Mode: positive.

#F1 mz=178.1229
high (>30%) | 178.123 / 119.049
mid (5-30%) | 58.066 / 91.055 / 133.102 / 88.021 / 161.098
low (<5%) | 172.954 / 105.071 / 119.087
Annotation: Fragments: 119.049 C8H7O+, 91.055 C7H7+, 58.066 C3H8N+. Composition C11H16NO+; not identified further. It comes off at 2.5 min.
Candidates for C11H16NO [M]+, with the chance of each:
(2-formylphenyl)methyl-trimethylazanium, C[N+](C)(C)Cc1ccccc1C=O (16%)
trimethyl(phenacyl)azanium, C[N+](C)(C)CC(=O)c1ccccc1 (9%)
(3-formylphenyl)methyl-trimethylazanium, C[N+](C)(C)Cc1cccc(C=O)c1 (6%)
not listed (69%)

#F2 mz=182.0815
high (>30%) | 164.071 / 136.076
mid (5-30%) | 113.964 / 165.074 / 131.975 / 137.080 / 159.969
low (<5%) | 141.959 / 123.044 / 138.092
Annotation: Composition C9H12NO3+; not identified further. It comes off at 2.6 min.

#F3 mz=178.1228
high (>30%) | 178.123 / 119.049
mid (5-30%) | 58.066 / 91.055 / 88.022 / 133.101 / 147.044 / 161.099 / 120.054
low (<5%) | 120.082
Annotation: Composition C11H16NO+; not identified further. It comes off at 2.7 min.
Candidates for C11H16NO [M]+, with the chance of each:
(3-formylphenyl)methyl-trimethylazanium, C[N+](C)(C)Cc1cccc(C=O)c1 (23%)
(2-formylphenyl)methyl-trimethylazanium, C[N+](C)(C)Cc1ccccc1C=O (23%)
trimethyl(phenacyl)azanium, C[N+](C)(C)CC(=O)c1ccccc1 (16%)
(4-formylphenyl)methyl-trimethylazanium, C[N+](C)(C)Cc1ccc(C=O)cc1 (4%)
not listed (34%)

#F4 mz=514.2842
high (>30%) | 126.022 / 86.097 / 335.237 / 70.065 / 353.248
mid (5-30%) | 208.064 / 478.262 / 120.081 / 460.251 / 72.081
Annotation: Fragments: 353.248 C24H33O2+, 335.237 C24H31O+, 208.064 C7H14NO4S+, 126.022 C2H8NO3S+, 86.097 C5H12N+, 70.065 C4H8N+. Likely formula C26H43NO7S ([M+H]+, ion C26H44NO7S+). Likely class: Steroids and steroid derivatives. It comes off at 2.9 min.
Candidates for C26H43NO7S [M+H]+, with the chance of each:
7-oxo-taurodeoxycholate, CC(CCC(=O)NCCS(=O)(=O)O)C1CCC2C3C(=O)CC4CC(O)CCC4(C)C3CC(O)C12C (18%)
CC(CCC(=O)NCCS(=O)(=O)O)C1CCC2C3C(=O)C(O)C4CC(O)CCC4(C)C3CCC12C (in silico) (4%)
CC(CCC(=O)NCCS(=O)(=O)O)C1CC(O)C2=C3CCC4CC(O)CCC4(C)C3CC(O)C21C (in silico) (3%)
not listed (75%)

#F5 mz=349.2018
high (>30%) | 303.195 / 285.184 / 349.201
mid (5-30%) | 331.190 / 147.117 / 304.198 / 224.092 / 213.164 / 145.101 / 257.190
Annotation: Peaks explained: 303.195 C19H27O3+, 285.184 C19H25O2+. Likely formula C20H28O5 ([M+H]+, ion C20H29O5+). It comes off at 3.1 min.
Candidates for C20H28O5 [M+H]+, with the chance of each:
Gibberellin A14, C=C1CC23CC1CCC2C1(C)CCC(O)C(C)(C(=O)O)C1C3C(=O)O (26%)
C=C1CC23CC1CCC2C1(CO)CCCC(C)(C(=O)O)C1C3C(=O)O (7%)
C=C1CCC2C(C)(C(=O)O)CCCC2(C)C1CCC(C=O)=CC(=O)O (4%)
not listed (63%)

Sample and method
Source: Mus musculus
MS platform: Q Exactive
Material: feces
Health: healthy
Treatment: air (control)
Time: age 15.5 weeks
Medium: high-fat diet
Genotype: Ldlr knockout
Method: RPLC positive mode Q Exactive
Project: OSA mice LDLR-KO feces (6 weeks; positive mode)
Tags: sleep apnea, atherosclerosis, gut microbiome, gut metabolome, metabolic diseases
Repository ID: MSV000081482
